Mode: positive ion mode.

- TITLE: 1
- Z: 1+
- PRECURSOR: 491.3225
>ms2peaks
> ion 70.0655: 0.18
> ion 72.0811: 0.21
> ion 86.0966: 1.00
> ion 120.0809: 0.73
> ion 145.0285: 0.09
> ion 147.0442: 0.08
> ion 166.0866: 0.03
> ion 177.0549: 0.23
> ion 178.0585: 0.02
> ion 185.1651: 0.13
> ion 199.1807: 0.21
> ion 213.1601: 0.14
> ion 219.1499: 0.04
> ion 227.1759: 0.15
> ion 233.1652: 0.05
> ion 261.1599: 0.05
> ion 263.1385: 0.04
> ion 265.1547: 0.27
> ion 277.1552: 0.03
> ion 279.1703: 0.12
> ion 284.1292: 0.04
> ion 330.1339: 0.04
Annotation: C26H43N4O5+; most likely C26H42N4O5 as [M+H]+. No structure assigned. Class: Polypeptides. Retention time: 8.6 min.
Structure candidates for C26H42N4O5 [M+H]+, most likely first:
  CC(C)CC(N)C(=O)NC(CC(C)C)C(=O)NC(C(=O)NC(Cc1ccccc1)C(=O)O)C(C)C 0.12
  CCC(C)C(NC(=O)C(N)CC(C)C)C(=O)NC(C(=O)NC(Cc1ccccc1)C(=O)O)C(C)C (in silico) 0.03
  something else 0.85
Peak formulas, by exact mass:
  70.0655 = C4H8N+
  72.0811 = C4H10N+
  86.0966 = C5H12N+
  120.0809 = C8H10N+
  145.0285 = C9H5O2+
  147.0442 = C9H7O2+
  177.0549 = C10H9O3+
  185.1651 = C10H21N2O+
  199.1807 = C11H23N2O+
  213.1601 = C11H21N2O2+
  219.1499 = C13H19N2O+
  227.1759 = C12H23N2O2+
  233.1652 = C14H21N2O+
  261.1599 = C15H21N2O2+
  263.1385 = C14H19N2O3+
  265.1547 = C14H21N2O3+
  279.1703 = C15H23N2O3+

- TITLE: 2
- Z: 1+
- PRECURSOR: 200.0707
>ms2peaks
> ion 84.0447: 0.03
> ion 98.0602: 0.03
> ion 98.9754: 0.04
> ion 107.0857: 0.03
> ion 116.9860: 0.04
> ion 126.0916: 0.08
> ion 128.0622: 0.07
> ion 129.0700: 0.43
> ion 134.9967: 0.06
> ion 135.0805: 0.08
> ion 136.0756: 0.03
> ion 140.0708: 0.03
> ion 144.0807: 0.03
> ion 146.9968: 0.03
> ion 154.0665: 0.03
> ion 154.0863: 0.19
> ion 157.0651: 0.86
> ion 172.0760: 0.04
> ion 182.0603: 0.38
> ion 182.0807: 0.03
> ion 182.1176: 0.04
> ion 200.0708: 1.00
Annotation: C12H10NO2+; most likely C12H9NO2 as [M+H]+. No structure assigned. Retention time: 8.6 min.
Peak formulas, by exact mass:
  129.0700 = C10H9+ loss of C2HNO2
  157.0651 = C11H9O+ loss of HNCO
  172.0760 = C11H10NO+ loss of CO
  182.0603 = C12H8NO+ loss of H2O
  200.0708 = C12H10NO2+ (precursor)

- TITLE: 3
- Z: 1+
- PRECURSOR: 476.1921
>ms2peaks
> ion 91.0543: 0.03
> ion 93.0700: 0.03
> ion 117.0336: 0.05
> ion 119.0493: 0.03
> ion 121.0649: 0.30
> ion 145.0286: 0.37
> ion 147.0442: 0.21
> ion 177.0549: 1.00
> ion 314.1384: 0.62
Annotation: C24H30NO9+; most likely C24H29NO9 as [M+H]+. No structure assigned. Class: Organooxygen compounds. Retention time: 8.6 min.
Structure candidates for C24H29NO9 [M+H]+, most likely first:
  COc1cc(C=CC(=O)NCCc2ccc(O)cc2)ccc1OC1OC(CO)C(O)C(O)C1O 0.47
  N-feruloyl tyramine-4-O-glucoside, COc1cc(C=CC(=O)NCCc2ccc(OC3OC(CO)C(O)C(O)C3O)cc2)ccc1O 0.30
  something else 0.23
Peak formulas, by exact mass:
  117.0336 = C8H5O+
  121.0649 = C8H9O+
  145.0286 = C9H5O2+
  147.0442 = C9H7O2+
  177.0549 = C10H9O3+
  314.1384 = C18H20NO4+ loss of C6H10O5

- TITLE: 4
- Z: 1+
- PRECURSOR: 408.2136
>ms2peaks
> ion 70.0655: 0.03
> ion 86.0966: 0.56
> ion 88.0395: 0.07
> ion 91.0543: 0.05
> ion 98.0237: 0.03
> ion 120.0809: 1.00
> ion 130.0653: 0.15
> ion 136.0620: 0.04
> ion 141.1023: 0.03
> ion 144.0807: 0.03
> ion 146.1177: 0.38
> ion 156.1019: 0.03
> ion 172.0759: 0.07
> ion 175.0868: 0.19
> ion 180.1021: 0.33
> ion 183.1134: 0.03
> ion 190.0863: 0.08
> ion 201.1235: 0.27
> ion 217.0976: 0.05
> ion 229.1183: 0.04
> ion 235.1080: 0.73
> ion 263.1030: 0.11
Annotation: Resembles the [M+H]+ spectrum of 3-amino-4-((1-methoxy-1-oxo-3-phenylpropan-2-yl)amino)-2-oxobutanoic acid (COC(=O)C(Cc1ccccc1)NCC(N)C(=O)C(=O)O, m/z 295.1288); the precursor differs by +C6H11NO. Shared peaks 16, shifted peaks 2. So [M+H]+ of C20H29N3O6. The scaffold is a hypothesis. Retention time: 8.6 min.
Peak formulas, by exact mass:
  88.0395 = C3H6NO2+
  91.0543 = C7H7+
  98.0237 = C4H4NO2+
  120.0809 = C8H10N+
  130.0653 = C9H8N+
  144.0807 = C10H10N+
  172.0759 = C11H10NO+
  175.0868 = C10H11N2O+
  180.1021 = C10H14NO2+
  183.1134 = C9H15N2O2+
  190.0863 = C11H12NO2+
  201.1235 = C9H17N2O3+
  217.0976 = C12H13N2O2+ loss of C8H17NO4
  235.1080 = C12H15N2O3+ loss of C8H15NO3
  263.1030 = C13H15N2O4+ loss of C7H15NO2

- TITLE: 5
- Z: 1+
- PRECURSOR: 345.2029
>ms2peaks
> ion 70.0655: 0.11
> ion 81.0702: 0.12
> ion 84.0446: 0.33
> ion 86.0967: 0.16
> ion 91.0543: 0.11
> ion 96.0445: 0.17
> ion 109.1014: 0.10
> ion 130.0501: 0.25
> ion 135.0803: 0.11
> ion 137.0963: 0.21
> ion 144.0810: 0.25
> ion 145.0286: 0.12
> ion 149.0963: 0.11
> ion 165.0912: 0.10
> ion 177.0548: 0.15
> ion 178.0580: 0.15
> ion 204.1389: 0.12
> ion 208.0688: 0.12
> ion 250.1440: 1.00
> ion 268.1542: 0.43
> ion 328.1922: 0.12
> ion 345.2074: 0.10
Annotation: Ion formula C16H29N2O6+; adduct and structure open. Class: Carboxylic acids and derivatives. Retention time: 8.6 min.
Peak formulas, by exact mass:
  70.0655 = C4H8N+
  81.0702 = C6H9+
  84.0446 = C4H6NO+
  86.0967 = C5H12N+
  91.0543 = C7H7+
  96.0445 = C5H6NO+
  109.1014 = C8H13+
  130.0501 = C5H8NO3+
  135.0803 = C9H11O+
  137.0963 = C9H13O+
  144.0810 = C10H10N+
  145.0286 = C9H5O2+
  149.0963 = C10H13O+ loss of C6H16N2O5
  165.0912 = C10H13O2+ loss of C6H16N2O4
  177.0548 = C10H9O3+ loss of C6H20N2O3
  204.1389 = C13H18NO+ loss of C3H11NO5
  250.1440 = C14H20NO3+ loss of C2H9NO3
  268.1542 = C14H22NO4+ loss of C2H7NO2

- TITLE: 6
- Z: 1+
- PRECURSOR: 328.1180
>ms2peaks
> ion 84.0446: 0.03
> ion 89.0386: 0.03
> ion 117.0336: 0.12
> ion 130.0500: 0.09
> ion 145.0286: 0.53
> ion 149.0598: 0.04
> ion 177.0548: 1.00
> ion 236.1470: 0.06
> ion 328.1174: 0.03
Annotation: Ion formula C18H18NO5+; adduct and structure open. Retention time: 8.6 min.
Peak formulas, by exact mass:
  117.0336 = C8H5O+
  130.0500 = C5H8NO3+ loss of C13H10O2
  145.0286 = C9H5O2+ loss of C9H13NO3
  149.0598 = C9H9O2+ loss of C9H9NO3
  177.0548 = C10H9O3+ loss of C8H9NO2
  328.1174 = C18H18NO5+ (precursor)

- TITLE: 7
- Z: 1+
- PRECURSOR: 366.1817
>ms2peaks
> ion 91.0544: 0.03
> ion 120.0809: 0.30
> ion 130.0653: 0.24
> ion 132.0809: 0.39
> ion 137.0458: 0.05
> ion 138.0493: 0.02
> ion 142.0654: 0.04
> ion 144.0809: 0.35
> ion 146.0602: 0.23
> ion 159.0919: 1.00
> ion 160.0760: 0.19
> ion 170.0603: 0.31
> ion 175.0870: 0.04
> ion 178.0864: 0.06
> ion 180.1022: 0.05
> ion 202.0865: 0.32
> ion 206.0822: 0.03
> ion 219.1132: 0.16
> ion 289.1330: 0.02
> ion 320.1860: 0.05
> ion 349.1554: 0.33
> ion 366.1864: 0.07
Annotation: Level 3: related to the [M+H]+ ion of Trp-Phe, NC(Cc1c[nH]c2ccccc12)C(=O)NC(Cc1ccccc1)C(=O)O, with +CH2 (+14.0157 Da). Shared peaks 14, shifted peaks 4. So [M+H]+ of C21H23N3O3. Most simply one more CH2 (methylated form or homolog), position undetermined. The link is tentative. Retention time: 8.6 min.
Peak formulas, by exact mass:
  120.0809 = C8H10N+
  130.0653 = C9H8N+
  132.0809 = C9H10N+
  142.0654 = C10H8N+
  144.0809 = C10H10N+
  146.0602 = C9H8NO+
  159.0919 = C10H11N2+
  160.0760 = C10H10NO+
  170.0603 = C11H8NO+ loss of C10H16N2O2
  175.0870 = C10H11N2O+ loss of C11H13NO2
  180.1022 = C10H14NO2+ loss of C11H10N2O
  202.0865 = C12H12NO2+ loss of C9H12N2O
  206.0822 = C11H12NO3+ loss of C10H12N2
  289.1330 = C19H17N2O+ loss of C2H7NO2
  349.1554 = C21H21N2O3+ loss of NH3

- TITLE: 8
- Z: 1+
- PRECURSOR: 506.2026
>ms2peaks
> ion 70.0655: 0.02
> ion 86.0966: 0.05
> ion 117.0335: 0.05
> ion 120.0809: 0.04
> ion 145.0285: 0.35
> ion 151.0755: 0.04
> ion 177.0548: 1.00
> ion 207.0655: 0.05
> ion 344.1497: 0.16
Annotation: C25H32NO10+; most likely C25H31NO10 as [M+H]+. No structure assigned. Class: Organooxygen compounds. Retention time: 8.6 min.
Structure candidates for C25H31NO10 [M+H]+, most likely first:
  Cimicifugamide, COc1cc(CCNC(=O)C=Cc2ccc(OC3OC(CO)C(O)C(O)C3O)c(OC)c2)ccc1O 0.28
  COc1cc(C=CC(=O)NCCc2ccc(OC3OC(CO)C(O)C(O)C3O)c(OC)c2)ccc1O (in silico) 0.13
  something else 0.59
Peak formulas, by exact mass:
  86.0966 = C5H12N+
  117.0335 = C8H5O+
  145.0285 = C9H5O2+
  177.0548 = C10H9O3+
  207.0655 = C11H11O4+
  344.1497 = C19H22NO5+ loss of C6H10O5

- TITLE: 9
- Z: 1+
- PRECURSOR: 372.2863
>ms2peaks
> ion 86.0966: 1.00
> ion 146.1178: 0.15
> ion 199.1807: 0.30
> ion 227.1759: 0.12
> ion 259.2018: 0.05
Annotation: C19H38N3O4+; most likely C19H37N3O4 as [M+H]+. No structure assigned. Retention time: 8.7 min.
Peak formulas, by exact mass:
  86.0966 = C5H12N+
  146.1178 = C7H16NO2+
  199.1807 = C11H23N2O+ loss of C8H15NO3
  227.1759 = C12H23N2O2+ loss of C7H15NO2
  259.2018 = C13H27N2O3+ loss of C6H11NO

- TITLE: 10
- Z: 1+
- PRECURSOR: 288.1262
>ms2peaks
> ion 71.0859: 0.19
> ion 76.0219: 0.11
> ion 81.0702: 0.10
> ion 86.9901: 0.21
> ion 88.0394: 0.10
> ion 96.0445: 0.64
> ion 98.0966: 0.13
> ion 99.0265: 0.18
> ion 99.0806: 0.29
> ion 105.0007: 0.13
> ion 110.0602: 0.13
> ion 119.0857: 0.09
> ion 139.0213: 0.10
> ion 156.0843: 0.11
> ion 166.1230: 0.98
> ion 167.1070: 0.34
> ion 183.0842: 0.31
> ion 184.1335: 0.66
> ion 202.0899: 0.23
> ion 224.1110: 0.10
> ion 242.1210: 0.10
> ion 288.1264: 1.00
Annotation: Ion formula C13H22NO4S+; adduct and structure open. Retention time: 8.7 min.
Peak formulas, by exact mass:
  71.0859 = C5H11+
  76.0219 = C2H6NS+
  81.0702 = C6H9+
  86.9901 = C3H3OS+
  88.0394 = C3H6NO2+
  96.0445 = C5H6NO+ loss of C8H16O3S
  98.0966 = C6H12N+ loss of C7H10O4S
  99.0265 = C5H7S+ loss of C8H15NO4
  99.0806 = C6H11O+ loss of C7H11NO3S
  105.0007 = C3H5O2S+ loss of C10H17NO2
  110.0602 = C6H8NO+ loss of C7H14O3S
  119.0857 = C9H11+ loss of C4H11NO4S
  139.0213 = C7H7OS+ loss of C6H15NO3
  156.0843 = C8H14NS+ loss of C5H8O4
  166.1230 = C10H16NO+ loss of C3H6O3S
  167.1070 = C10H15O2+ loss of C3H7NO2S
  183.0842 = C10H15OS+ loss of C3H7NO3
  184.1335 = C10H18NO2+ loss of C3H4O2S
  202.0899 = C9H16NO2S+ loss of C4H6O2
  224.1110 = C12H18NOS+ loss of CH2O2 + H2O
  242.1210 = C12H20NO2S+ loss of CH2O2
  288.1264 = C13H22NO4S+ (precursor)

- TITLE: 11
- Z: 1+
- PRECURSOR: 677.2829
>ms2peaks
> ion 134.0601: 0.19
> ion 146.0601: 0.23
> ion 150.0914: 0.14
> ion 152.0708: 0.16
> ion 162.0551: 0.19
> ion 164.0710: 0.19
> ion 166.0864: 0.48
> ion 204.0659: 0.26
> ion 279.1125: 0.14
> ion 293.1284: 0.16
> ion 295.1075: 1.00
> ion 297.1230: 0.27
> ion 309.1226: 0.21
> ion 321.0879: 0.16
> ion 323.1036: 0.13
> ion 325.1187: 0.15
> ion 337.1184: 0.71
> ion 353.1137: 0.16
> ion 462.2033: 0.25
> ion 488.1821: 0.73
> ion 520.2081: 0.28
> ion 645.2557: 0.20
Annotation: C35H41N4O10+; most likely C35H40N4O10 as [M+H]+. No structure assigned. Retention time: 8.7 min.
Structure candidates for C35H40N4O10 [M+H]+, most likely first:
  CCc1c(Cc2[nH]c3c(c2C)C(=O)C(C(=O)OC)C3c2[nH]c(CC3NC(=O)C(C(O)CO)=C3C)c(C)c2CCC(=O)O)[nH]c(C=O)c1C=O (in silico) 0.15
  something else 0.85
Peak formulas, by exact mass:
  134.0601 = C8H8NO+
  146.0601 = C9H8NO+
  150.0914 = C9H12NO+
  152.0708 = C8H10NO2+
  162.0551 = C9H8NO2+
  164.0710 = C9H10NO2+
  166.0864 = C9H12NO2+
  204.0659 = C11H10NO3+
  279.1125 = C17H15N2O2+
  293.1284 = C18H17N2O2+
  295.1075 = C17H15N2O3+
  297.1230 = C17H17N2O3+
  309.1226 = C18H17N2O3+
  321.0879 = C18H13N2O4+
  323.1036 = C18H15N2O4+
  325.1187 = C18H17N2O4+
  337.1184 = C19H17N2O4+
  353.1137 = C19H17N2O5+
  462.2033 = C26H28N3O5+
  488.1821 = C27H26N3O6+ loss of C8H15NO4
  520.2081 = C28H30N3O7+ loss of C7H11NO3
  645.2557 = C34H37N4O9+ loss of CH4O

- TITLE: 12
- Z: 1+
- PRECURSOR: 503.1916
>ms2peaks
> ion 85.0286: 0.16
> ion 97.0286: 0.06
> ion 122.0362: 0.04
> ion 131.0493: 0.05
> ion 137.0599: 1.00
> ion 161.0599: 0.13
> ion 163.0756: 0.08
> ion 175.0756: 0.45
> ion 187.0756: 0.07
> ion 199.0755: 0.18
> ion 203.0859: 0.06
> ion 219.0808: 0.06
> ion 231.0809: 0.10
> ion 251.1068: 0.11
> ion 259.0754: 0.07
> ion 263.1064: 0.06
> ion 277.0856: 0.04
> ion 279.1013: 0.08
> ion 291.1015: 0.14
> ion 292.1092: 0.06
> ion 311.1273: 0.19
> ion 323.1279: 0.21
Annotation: Ion formula C26H31O10+; adduct and structure open. Retention time: 8.7 min.
Peak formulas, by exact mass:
  85.0286 = C4H5O2+
  97.0286 = C5H5O2+
  131.0493 = C9H7O+
  137.0599 = C8H9O2+
  161.0599 = C10H9O2+
  163.0756 = C10H11O2+
  175.0756 = C11H11O2+
  187.0756 = C12H11O2+
  199.0755 = C13H11O2+
  203.0859 = C16H11+
  219.0808 = C16H11O+
  231.0809 = C17H11O+
  251.1068 = C17H15O2+
  259.0754 = C18H11O2+
  263.1064 = C18H15O2+
  279.1013 = C18H15O3+
  291.1015 = C19H15O3+
  311.1273 = C19H19O4+ loss of C7H12O6
  323.1279 = C20H19O4+ loss of C6H12O6

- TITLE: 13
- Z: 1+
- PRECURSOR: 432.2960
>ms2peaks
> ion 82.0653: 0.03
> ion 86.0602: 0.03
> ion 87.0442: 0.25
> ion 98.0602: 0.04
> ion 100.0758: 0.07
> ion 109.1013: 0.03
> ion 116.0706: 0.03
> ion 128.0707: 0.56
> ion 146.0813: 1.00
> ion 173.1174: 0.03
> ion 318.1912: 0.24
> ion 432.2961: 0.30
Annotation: Tentative composition C22H42NO7+. Retention time: 8.7 min.
Peak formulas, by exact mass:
  87.0442 = C4H7O2+
  98.0602 = C5H8NO+
  100.0758 = C5H10NO+
  128.0707 = C6H10NO2+
  146.0813 = C6H12NO3+
  318.1912 = C15H28NO6+ loss of C7H14O
  432.2961 = C22H42NO7+ (precursor)

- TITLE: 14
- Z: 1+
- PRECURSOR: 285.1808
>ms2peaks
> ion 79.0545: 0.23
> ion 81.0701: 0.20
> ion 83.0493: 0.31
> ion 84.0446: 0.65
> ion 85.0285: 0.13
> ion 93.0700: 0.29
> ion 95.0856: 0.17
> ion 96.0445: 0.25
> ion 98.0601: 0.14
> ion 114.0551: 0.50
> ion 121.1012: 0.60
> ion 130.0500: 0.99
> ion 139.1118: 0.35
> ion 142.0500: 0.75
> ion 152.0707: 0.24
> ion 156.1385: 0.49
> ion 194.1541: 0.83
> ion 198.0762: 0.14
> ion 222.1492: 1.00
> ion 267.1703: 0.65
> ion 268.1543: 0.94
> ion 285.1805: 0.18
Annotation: C14H25N2O4+; most likely C14H24N2O4 as [M+H]+. No structure assigned. Class: Carboxylic acids and derivatives. Retention time: 8.7 min.
Structure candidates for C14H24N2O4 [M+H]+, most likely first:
  CCCCCC=CC(=O)CNC(CCC(N)=O)C(=O)O (in silico) 0.12
  something else 0.88
Peak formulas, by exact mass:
  79.0545 = C6H7+
  81.0701 = C6H9+
  83.0493 = C5H7O+
  84.0446 = C4H6NO+
  85.0285 = C4H5O2+
  93.0700 = C7H9+ loss of C7H16N2O4
  95.0856 = C7H11+ loss of C7H14N2O4
  96.0445 = C5H6NO+ loss of C9H19NO3
  98.0601 = C5H8NO+ loss of C9H17NO3
  114.0551 = C5H8NO2+ loss of C9H17NO2
  121.1012 = C9H13+ loss of C5H12N2O4
  130.0500 = C5H8NO3+ loss of C9H17NO
  139.1118 = C9H15O+ loss of C5H10N2O3
  142.0500 = C6H8NO3+ loss of C8H17NO
  152.0707 = C8H10NO2+ loss of C6H15NO2
  156.1385 = C9H18NO+ loss of C5H7NO3
  194.1541 = C12H20NO+ loss of C2H5NO3
  198.0762 = C9H12NO4+ loss of C5H13N
  222.1492 = C13H20NO2+ loss of CH5NO2
  267.1703 = C14H23N2O3+ loss of H2O
  268.1543 = C14H22NO4+ loss of NH3
  285.1805 = C14H25N2O4+ (precursor)

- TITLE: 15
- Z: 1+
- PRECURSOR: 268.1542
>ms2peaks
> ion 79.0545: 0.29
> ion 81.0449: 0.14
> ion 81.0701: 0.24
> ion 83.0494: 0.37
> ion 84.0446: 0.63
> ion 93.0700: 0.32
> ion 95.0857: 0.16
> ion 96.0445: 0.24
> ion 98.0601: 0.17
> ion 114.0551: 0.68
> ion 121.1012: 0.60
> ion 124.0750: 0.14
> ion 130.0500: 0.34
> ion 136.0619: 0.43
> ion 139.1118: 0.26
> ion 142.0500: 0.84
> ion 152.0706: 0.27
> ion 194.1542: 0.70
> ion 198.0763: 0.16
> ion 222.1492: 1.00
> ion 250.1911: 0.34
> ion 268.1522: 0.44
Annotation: Ion formula C14H22NO4+; adduct and structure open. Class: Carboxylic acids and derivatives. Possibly an in-source product of scan 14. Retention time: 8.7 min.
Peak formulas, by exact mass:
  79.0545 = C6H7+ loss of C8H15NO4
  81.0701 = C6H9+ loss of C8H13NO4
  83.0494 = C5H7O+ loss of C9H15NO3
  84.0446 = C4H6NO+ loss of C10H16O3
  93.0700 = C7H9+ loss of C7H13NO4
  95.0857 = C7H11+ loss of C7H11NO4
  96.0445 = C5H6NO+ loss of C9H16O3
  98.0601 = C5H8NO+ loss of C9H14O3
  114.0551 = C5H8NO2+ loss of C9H14O2
  121.1012 = C9H13+ loss of C5H9NO4
  124.0750 = C7H10NO+ loss of C7H12O3
  130.0500 = C5H8NO3+ loss of C9H14O
  139.1118 = C9H15O+ loss of C5H7NO3
  142.0500 = C6H8NO3+ loss of C8H14O
  152.0706 = C8H10NO2+ loss of C6H12O2
  194.1542 = C12H20NO+ loss of C2H2O3
  198.0763 = C9H12NO4+ loss of C5H10
  222.1492 = C13H20NO2+ loss of CH2O2
  268.1522 = C14H22NO4+ (precursor)

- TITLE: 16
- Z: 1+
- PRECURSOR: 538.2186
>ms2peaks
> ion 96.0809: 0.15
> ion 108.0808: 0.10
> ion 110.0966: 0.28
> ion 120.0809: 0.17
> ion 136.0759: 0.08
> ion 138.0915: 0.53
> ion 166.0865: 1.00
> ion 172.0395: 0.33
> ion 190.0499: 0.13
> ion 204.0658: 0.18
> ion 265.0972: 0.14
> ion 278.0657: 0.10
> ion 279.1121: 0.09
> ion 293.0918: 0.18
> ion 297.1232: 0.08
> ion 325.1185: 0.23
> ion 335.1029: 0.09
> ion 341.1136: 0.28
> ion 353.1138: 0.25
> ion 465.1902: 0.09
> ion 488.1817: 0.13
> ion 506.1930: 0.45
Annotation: C28H32N3O8+; most likely C28H31N3O8 as [M+H]+. No structure assigned. Retention time: 8.8 min.
Peak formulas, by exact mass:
  96.0809 = C6H10N+
  108.0808 = C7H10N+
  110.0966 = C7H12N+
  120.0809 = C8H10N+
  136.0759 = C8H10NO+
  138.0915 = C8H12NO+
  166.0865 = C9H12NO2+
  172.0395 = C10H6NO2+
  190.0499 = C10H8NO3+
  204.0658 = C11H10NO3+
  265.0972 = C16H13N2O2+
  278.0657 = C13H12NO6+
  279.1121 = C17H15N2O2+
  293.0918 = C17H13N2O3+
  297.1232 = C17H17N2O3+
  325.1185 = C18H17N2O4+
  335.1029 = C19H15N2O4+
  341.1136 = C18H17N2O5+ loss of C10H15NO3
  353.1138 = C19H17N2O5+ loss of C9H15NO3
  465.1902 = C27H29O7+ loss of CH3N3O
  488.1817 = C27H26N3O6+ loss of CH6O2
  506.1930 = C27H28N3O7+ loss of CH4O

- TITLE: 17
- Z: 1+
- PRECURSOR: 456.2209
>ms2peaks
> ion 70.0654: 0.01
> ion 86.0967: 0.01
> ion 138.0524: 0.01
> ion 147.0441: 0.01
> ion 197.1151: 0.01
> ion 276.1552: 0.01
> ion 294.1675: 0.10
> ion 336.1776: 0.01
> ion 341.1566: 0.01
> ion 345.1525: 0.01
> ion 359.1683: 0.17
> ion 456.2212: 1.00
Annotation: C20H35NNaO9+; most likely C20H35NO9 as [M+Na]+. No structure assigned. Class: Fatty Acyls. Retention time: 8.8 min.
Peak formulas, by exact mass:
  70.0654 = C4H8N+
  86.0967 = C5H12N+
  138.0524 = C5H9NNaO2+
  197.1151 = C9H18NaO3+
  294.1675 = C14H25NNaO4+ loss of C6H10O5
  341.1566 = C15H26NaO7+ loss of C5H9NO2
  359.1683 = C15H28NaO8+ loss of C5H7NO
  456.2212 = C20H35NNaO9+ (precursor)

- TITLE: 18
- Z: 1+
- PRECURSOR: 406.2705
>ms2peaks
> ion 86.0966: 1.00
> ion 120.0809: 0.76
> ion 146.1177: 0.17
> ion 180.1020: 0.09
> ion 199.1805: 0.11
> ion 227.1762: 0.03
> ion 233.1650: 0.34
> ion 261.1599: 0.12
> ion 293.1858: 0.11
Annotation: C22H36N3O4+; most likely C22H35N3O4 as [M+H]+. No structure assigned. Class: Polypeptides. Retention time: 8.8 min.
Structure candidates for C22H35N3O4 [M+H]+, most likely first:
  COC(=O)C(Cc1ccccc1)NC(=O)C(CC(C)C)NC(=O)C(N)CC(C)C (in silico) 0.19
  something else 0.81
Peak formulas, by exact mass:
  86.0966 = C5H12N+
  120.0809 = C8H10N+
  146.1177 = C7H16NO2+
  180.1020 = C10H14NO2+
  199.1805 = C11H23N2O+
  233.1650 = C14H21N2O+ loss of C8H15NO3
  261.1599 = C15H21N2O2+ loss of C7H15NO2
  293.1858 = C16H25N2O3+ loss of C6H11NO

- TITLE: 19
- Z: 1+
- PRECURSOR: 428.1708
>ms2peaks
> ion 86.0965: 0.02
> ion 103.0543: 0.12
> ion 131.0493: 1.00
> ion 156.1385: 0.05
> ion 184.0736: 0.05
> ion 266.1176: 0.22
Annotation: Ion formula C23H26NO7+; adduct and structure open. Retention time: 8.8 min.
Peak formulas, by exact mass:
  103.0543 = C8H7+
  131.0493 = C9H7O+
  156.1385 = C9H18NO+
  266.1176 = C17H16NO2+ loss of C6H10O5

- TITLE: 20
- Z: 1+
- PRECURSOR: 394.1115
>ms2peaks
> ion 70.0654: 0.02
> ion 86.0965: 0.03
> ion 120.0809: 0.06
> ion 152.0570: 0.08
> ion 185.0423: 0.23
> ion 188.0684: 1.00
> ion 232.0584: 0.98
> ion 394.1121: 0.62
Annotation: C16H21NNaO9+; most likely C16H21NO9 as [M+Na]+. No structure assigned. Retention time: 8.8 min.
Structure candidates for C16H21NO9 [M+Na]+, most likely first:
  O=C(NC(Cc1ccccc1)C(=O)O)OC1OC(CO)C(O)C(O)C1O 0.45
  something else 0.55
Peak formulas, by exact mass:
  120.0809 = C8H10N+
  185.0423 = C6H10NaO5+
  188.0684 = C9H11NNaO2+
  232.0584 = C10H11NNaO4+ loss of C6H10O5
  394.1121 = C16H21NNaO9+ (precursor)

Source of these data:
Organism: Solanum lycopersicum
Acquired on: Q Exactive
Sample: extract: methanol-water (1:1); material: Mesocarp; method: Scherzo column, positive ESI, Q Exactive
Dataset: Tomato Endophyte Positive Mode
